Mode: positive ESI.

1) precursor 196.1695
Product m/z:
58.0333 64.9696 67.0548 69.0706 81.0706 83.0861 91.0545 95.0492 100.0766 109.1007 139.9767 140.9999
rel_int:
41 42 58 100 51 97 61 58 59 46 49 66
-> Assigned ions: 83.0861 C6H11+, 69.0706 C5H9+. Composition C12H22NO+; not identified further. (p = 0.97). RT 13.1 min.

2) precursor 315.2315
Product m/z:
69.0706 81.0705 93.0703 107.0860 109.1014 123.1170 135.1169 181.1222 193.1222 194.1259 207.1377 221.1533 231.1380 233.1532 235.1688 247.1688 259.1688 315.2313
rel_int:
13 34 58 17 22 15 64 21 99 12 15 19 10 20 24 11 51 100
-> Fragment formulas: 193.1222 C12H17O2+, 135.1169 C10H15+. Ion C21H31O2+, likely [M+H]+ of C21H30O2; structure open. (p = 0.95). RT 13.1 min.
Chance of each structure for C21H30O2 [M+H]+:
  delta9-Tetrahydrocannabinol, CCCCCc1cc(O)c2c(c1)OC(C)(C)C1CCC(C)=CC21 (21%)
  Cannabidiol, C=C(C)C1CCC(C)=CC1c1c(O)cc(CCCCC)cc1O (19%)
  Isotetrahydrocannabinol, C=C(C)C1CCC2(C)CC1c1c(O)cc(CCCCC)cc1O2 (4%)
  C=C(C)C1CCC=C(C)C1c1c(O)cc(CCCCC)cc1O (4%)
  CC=CC1CCC(C)=CC1c1c(O)cc(CCCCC)cc1O (4%)
  something else (48%)

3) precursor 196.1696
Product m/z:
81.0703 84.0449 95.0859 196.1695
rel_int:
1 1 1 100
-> Assigned ions: 95.0859 C7H11+, 84.0449 C4H6NO+, 81.0703 C6H9+. Composition C12H22NO+; not identified further. (p = 1.00). RT 13.1 min.

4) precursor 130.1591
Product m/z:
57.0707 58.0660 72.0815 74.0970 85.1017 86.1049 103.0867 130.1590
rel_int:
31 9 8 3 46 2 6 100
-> Peaks explained: 85.1017 C6H13+, 57.0707 C4H9+. Composition C8H20N+; not identified further. Class: Organonitrogen compounds. (p = 0.97). RT 13.1 min.

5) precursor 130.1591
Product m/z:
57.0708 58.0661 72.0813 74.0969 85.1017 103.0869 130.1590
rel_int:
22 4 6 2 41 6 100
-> Assigned ions: 85.1017 C6H13+, 72.0813 C4H10N+, 58.0661 C3H8N+, 57.0708 C4H9+. Composition C8H20N+; not identified further. Class: Organonitrogen compounds. (p = 0.97). RT 13.1 min.

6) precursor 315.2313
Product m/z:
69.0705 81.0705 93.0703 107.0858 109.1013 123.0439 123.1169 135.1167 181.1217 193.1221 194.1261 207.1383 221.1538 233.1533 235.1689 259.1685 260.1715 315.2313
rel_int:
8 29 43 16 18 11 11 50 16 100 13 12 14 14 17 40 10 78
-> Fragment formulas: 259.1685 C17H23O2+, 193.1221 C12H17O2+, 135.1167 C10H15+, 93.0703 C7H9+. Ion C21H31O2+, likely [M+H]+ of C21H30O2; structure open. (p = 0.95). RT 13.1 min.
Chance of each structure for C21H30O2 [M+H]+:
  delta9-Tetrahydrocannabinol, CCCCCc1cc(O)c2c(c1)OC(C)(C)C1CCC(C)=CC21 (21%)
  Cannabidiol, C=C(C)C1CCC(C)=CC1c1c(O)cc(CCCCC)cc1O (19%)
  Isotetrahydrocannabinol, C=C(C)C1CCC2(C)CC1c1c(O)cc(CCCCC)cc1O2 (4%)
  C=C(C)C1CCC=C(C)C1c1c(O)cc(CCCCC)cc1O (4%)
  CC=CC1CCC(C)=CC1c1c(O)cc(CCCCC)cc1O (4%)
  something else (48%)

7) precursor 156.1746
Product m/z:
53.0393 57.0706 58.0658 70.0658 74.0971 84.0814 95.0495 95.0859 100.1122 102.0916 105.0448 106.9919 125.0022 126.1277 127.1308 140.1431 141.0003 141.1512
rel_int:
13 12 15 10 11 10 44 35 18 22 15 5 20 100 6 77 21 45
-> Fragment formulas: 140.1431 C9H18N+, 126.1277 C8H16N+, 100.1122 C6H14N+. Composition C10H22N+; not identified further. (p = 0.98). RT 13.2 min.

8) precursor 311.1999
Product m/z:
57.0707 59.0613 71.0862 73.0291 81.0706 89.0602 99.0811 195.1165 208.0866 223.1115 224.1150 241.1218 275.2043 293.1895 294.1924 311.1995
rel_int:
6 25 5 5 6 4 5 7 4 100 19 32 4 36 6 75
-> Fragment formulas: 293.1895 C21H25O+, 241.1218 C16H17O2+, 223.1115 C16H15O+, 195.1165 C15H15+. [M+H]+ of C21H26O2: Cannabinol, CCCCCc1cc(O)c2c(c1)OC(C)(C)c1ccc(C)cc1-2, or an isomer much like it. Class: Benzopyrans. (p = 0.96). RT 13.2 min.
Chance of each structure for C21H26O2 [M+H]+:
  Cannabinol, CCCCCc1cc(O)c2c(c1)OC(C)(C)c1ccc(C)cc1-2 (36%)
  Cannabinodiol, C=C(C)c1ccc(C)cc1-c1c(O)cc(CCCCC)cc1O (5%)
  6,6,10-trimethyl-3-pentylbenzo[c]chromen-1-ol, CCCCCc1cc(O)c2c(c1)OC(C)(C)c1cccc(C)c1-2 (4%)
  something else (55%)

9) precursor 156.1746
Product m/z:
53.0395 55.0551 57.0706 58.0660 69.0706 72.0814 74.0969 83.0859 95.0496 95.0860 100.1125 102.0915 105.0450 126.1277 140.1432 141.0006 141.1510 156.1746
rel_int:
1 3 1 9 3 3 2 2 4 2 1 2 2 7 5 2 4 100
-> Composition C10H22N+; not identified further. (p = 1.00). RT 13.2 min.
Chance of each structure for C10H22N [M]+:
  1,1,4,4-tetramethylazepan-1-ium, CC1(C)CCC[N+](C)(C)CC1 (10%)
  1,1,2,2,3,3-hexamethylpyrrolidin-1-ium, CC1(C)CC[N+](C)(C)C1(C)C (4%)
  something else (86%)

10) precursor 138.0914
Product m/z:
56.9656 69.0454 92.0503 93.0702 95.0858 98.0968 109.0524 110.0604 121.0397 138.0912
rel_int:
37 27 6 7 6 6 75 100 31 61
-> Fragment formulas: 110.0604 C6H8NO+, 95.0858 C7H11+, 93.0702 C7H9+, 92.0503 C6H6N+. Ion C8H12NO+, likely [M+H]+ of C8H11NO; structure open. (p = 0.95). RT 13.2 min.
Chance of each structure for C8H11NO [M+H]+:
  4-(ethylamino)phenol, CCNc1ccc(O)cc1 (15%)
  something else (85%)

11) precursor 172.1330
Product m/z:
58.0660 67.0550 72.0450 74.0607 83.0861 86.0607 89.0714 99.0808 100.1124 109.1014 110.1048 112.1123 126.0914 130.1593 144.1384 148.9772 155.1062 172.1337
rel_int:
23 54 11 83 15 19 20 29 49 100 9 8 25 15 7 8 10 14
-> Assigned ions: 155.1062 C9H15O2+, 109.1014 C8H13+, 99.0808 C6H11O+, 83.0861 C6H11+, 67.0550 C5H7+. Composition C9H18NO2+; not identified further. (p = 1.00). RT 13.2 min.

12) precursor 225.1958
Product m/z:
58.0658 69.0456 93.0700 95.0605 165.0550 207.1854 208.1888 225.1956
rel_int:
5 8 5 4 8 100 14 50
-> Fragment formulas: 207.1854 C13H23N2+, 69.0456 C3H5N2+, 58.0658 C3H8N+. Ion C13H25N2O+, likely [M+H]+ of C13H24N2O; structure open. (p = 0.96). RT 13.2 min.
Chance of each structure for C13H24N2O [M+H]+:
  1-(1H-imidazol-2-yl)decan-1-ol, CCCCCCCCCC(O)c1ncc[nH]1 (36%)
  1-(1H-imidazol-2-yl)decan-2-ol, CCCCCCCCC(O)Cc1ncc[nH]1 (12%)
  CCCCCCCCCC(O)c1cnc[nH]1 (in silico) (4%)
  something else (48%)

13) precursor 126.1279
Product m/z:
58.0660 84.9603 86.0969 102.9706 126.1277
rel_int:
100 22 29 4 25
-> Composition C8H16N+; not identified further. May be an in-source fragment. (p = 0.98). RT 13.2 min.

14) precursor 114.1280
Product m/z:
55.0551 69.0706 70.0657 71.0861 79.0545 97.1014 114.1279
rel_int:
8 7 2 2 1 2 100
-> Peaks explained: 69.0706 C5H9+, 55.0551 C4H7+. Ion C7H16N+, likely [M+H]+ of C7H15N; structure open. (p = 0.99). RT 13.2 min.
Chance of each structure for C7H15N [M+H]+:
  Azocane, C1CCCNCCC1 (10%)
  2,6-Dimethylpiperidine, CC1CCCC(C)N1 (4%)
  hept-6-en-1-amine, C=CCCCCCN (3%)
  N-ethenyl-3-methylbutan-1-amine, C=CNCCC(C)C (3%)
  something else (80%)

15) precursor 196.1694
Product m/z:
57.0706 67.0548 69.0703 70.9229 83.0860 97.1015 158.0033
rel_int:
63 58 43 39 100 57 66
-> Composition C12H22NO+; not identified further. (p = 0.99). RT 13.2 min.

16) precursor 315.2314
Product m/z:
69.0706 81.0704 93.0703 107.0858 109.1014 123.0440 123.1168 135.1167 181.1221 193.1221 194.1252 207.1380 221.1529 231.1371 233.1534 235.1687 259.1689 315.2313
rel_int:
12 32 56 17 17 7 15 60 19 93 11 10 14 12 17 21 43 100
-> Main product ions: 259.1689 C17H23O2+, 235.1687 C15H23O2+, 193.1221 C12H17O2+, 135.1167 C10H15+, 93.0703 C7H9+, 81.0704 C6H9+. Ion C21H31O2+, likely [M+H]+ of C21H30O2; structure open. (p = 0.95). RT 13.3 min.
Chance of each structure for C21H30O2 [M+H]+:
  delta9-Tetrahydrocannabinol, CCCCCc1cc(O)c2c(c1)OC(C)(C)C1CCC(C)=CC21 (21%)
  Cannabidiol, C=C(C)C1CCC(C)=CC1c1c(O)cc(CCCCC)cc1O (19%)
  Isotetrahydrocannabinol, C=C(C)C1CCC2(C)CC1c1c(O)cc(CCCCC)cc1O2 (4%)
  C=C(C)C1CCC=C(C)C1c1c(O)cc(CCCCC)cc1O (4%)
  CC=CC1CCC(C)=CC1c1c(O)cc(CCCCC)cc1O (4%)
  something else (48%)

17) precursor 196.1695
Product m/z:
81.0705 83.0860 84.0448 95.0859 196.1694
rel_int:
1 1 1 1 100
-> Assigned ions: 95.0859 C7H11+, 84.0448 C4H6NO+, 83.0860 C6H11+, 81.0705 C6H9+. Composition C12H22NO+; not identified further. (p = 1.00). RT 13.3 min.

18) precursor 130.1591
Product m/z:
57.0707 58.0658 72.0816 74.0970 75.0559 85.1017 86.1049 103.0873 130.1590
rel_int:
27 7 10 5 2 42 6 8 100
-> Fragments: 85.1017 C6H13+, 74.0970 C4H12N+, 72.0816 C4H10N+, 58.0658 C3H8N+, 57.0707 C4H9+. Composition C8H20N+; not identified further. Class: Organonitrogen compounds. (p = 0.97). RT 13.3 min.

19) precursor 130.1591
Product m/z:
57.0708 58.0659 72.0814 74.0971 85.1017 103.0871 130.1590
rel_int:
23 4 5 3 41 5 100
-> Fragment formulas: 85.1017 C6H13+, 74.0971 C4H12N+, 72.0814 C4H10N+, 58.0659 C3H8N+, 57.0708 C4H9+. Composition C8H20N+; not identified further. Class: Organonitrogen compounds. (p = 0.97). RT 13.3 min.

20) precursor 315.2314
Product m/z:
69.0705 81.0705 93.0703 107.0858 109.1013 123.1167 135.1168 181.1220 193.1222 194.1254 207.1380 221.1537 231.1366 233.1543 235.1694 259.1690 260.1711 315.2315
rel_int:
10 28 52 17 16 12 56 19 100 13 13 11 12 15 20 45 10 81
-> Peaks explained: 193.1222 C12H17O2+, 135.1168 C10H15+. Ion C21H31O2+, likely [M+H]+ of C21H30O2; structure open. (p = 0.95). RT 13.3 min.
Chance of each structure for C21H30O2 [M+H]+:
  delta9-Tetrahydrocannabinol, CCCCCc1cc(O)c2c(c1)OC(C)(C)C1CCC(C)=CC21 (21%)
  Cannabidiol, C=C(C)C1CCC(C)=CC1c1c(O)cc(CCCCC)cc1O (19%)
  Isotetrahydrocannabinol, C=C(C)C1CCC2(C)CC1c1c(O)cc(CCCCC)cc1O2 (4%)
  C=C(C)C1CCC=C(C)C1c1c(O)cc(CCCCC)cc1O (4%)
  CC=CC1CCC(C)=CC1c1c(O)cc(CCCCC)cc1O (4%)
  something else (48%)

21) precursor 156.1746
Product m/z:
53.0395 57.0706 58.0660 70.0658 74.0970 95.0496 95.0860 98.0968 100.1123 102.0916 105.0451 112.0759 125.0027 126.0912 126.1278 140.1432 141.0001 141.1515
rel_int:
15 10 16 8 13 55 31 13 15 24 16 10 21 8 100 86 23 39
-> Main product ions: 140.1432 C9H18N+, 126.1278 C8H16N+. Composition C10H22N+; not identified further. (p = 0.98). RT 13.3 min.

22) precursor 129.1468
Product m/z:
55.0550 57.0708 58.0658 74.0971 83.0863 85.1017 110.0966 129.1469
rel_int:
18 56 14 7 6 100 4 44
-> Unknown. RT 13.3 min.

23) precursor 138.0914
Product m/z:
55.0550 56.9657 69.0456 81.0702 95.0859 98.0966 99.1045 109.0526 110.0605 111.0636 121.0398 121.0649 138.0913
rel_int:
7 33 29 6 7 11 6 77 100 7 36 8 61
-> Fragments: 121.0649 C8H9O+, 110.0605 C6H8NO+, 95.0859 C7H11+, 81.0702 C6H9+, 55.0550 C4H7+. Ion C8H12NO+, likely [M+H]+ of C8H11NO; structure open. (p = 0.95). RT 13.3 min.
Chance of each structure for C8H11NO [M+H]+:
  4-(ethylamino)phenol, CCNc1ccc(O)cc1 (15%)
  something else (85%)

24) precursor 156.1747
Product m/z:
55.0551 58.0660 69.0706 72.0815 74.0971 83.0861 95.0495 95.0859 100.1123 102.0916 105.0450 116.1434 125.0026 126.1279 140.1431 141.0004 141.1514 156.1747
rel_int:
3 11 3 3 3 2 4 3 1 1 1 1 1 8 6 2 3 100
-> Fragment formulas: 126.1279 C8H16N+, 58.0660 C3H8N+. Composition C10H22N+; not identified further. (p = 1.00). RT 13.3 min.
Chance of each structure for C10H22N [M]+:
  1,1,4,4-tetramethylazepan-1-ium, CC1(C)CCC[N+](C)(C)CC1 (10%)
  1,1,2,2,3,3-hexamethylpyrrolidin-1-ium, CC1(C)CC[N+](C)(C)C1(C)C (4%)
  something else (86%)

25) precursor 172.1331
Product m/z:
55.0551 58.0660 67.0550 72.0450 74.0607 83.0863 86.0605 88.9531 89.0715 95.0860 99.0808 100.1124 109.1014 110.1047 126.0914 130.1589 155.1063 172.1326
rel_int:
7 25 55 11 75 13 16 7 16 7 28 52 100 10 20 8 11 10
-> Main product ions: 109.1014 C8H13+, 99.0808 C6H11O+, 83.0863 C6H11+, 67.0550 C5H7+. Composition C9H18NO2+; not identified further. (p = 1.00). RT 13.4 min.

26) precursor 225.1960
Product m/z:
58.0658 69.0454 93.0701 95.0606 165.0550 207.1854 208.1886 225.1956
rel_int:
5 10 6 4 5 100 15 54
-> Fragment formulas: 207.1854 C13H23N2+, 93.0701 C7H9+, 69.0454 C3H5N2+, 58.0658 C3H8N+. Ion C13H25N2O+, likely [M+H]+ of C13H24N2O; structure open. (p = 0.95). RT 13.4 min.
Chance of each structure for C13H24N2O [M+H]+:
  1-(1H-imidazol-2-yl)decan-1-ol, CCCCCCCCCC(O)c1ncc[nH]1 (36%)
  1-(1H-imidazol-2-yl)decan-2-ol, CCCCCCCCC(O)Cc1ncc[nH]1 (12%)
  CCCCCCCCCC(O)c1cnc[nH]1 (in silico) (4%)
  something else (48%)

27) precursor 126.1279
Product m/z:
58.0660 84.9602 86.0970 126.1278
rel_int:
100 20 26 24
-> Composition C8H16N+; not identified further. May be an in-source fragment. (p = 0.98). RT 13.4 min.

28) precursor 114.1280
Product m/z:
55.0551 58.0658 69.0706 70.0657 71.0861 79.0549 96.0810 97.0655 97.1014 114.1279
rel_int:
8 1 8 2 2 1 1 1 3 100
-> Main product ions: 97.1014 C7H13+, 71.0861 C5H11+, 69.0706 C5H9+, 55.0551 C4H7+. Ion C7H16N+, likely [M+H]+ of C7H15N; structure open. (p = 0.99). RT 13.4 min.
Chance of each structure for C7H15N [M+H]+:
  Azocane, C1CCCNCCC1 (10%)
  2,6-Dimethylpiperidine, CC1CCCC(C)N1 (4%)
  hept-6-en-1-amine, C=CCCCCCN (3%)
  N-ethenyl-3-methylbutan-1-amine, C=CNCCC(C)C (3%)
  something else (80%)

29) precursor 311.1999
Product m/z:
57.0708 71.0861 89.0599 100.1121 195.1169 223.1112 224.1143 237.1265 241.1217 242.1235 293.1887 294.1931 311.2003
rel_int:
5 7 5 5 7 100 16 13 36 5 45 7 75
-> [M+H]+ of C21H26O2: Cannabinol, CCCCCc1cc(O)c2c(c1)OC(C)(C)c1ccc(C)cc1-2, or an isomer much like it. Class: Benzopyrans. (p = 0.98). RT 13.4 min.
Chance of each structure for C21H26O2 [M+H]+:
  Cannabinol, CCCCCc1cc(O)c2c(c1)OC(C)(C)c1ccc(C)cc1-2 (36%)
  Cannabinodiol, C=C(C)c1ccc(C)cc1-c1c(O)cc(CCCCC)cc1O (5%)
  6,6,10-trimethyl-3-pentylbenzo[c]chromen-1-ol, CCCCCc1cc(O)c2c(c1)OC(C)(C)c1cccc(C)c1-2 (4%)
  something else (55%)

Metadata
Species named by the depositors: Water
Sample: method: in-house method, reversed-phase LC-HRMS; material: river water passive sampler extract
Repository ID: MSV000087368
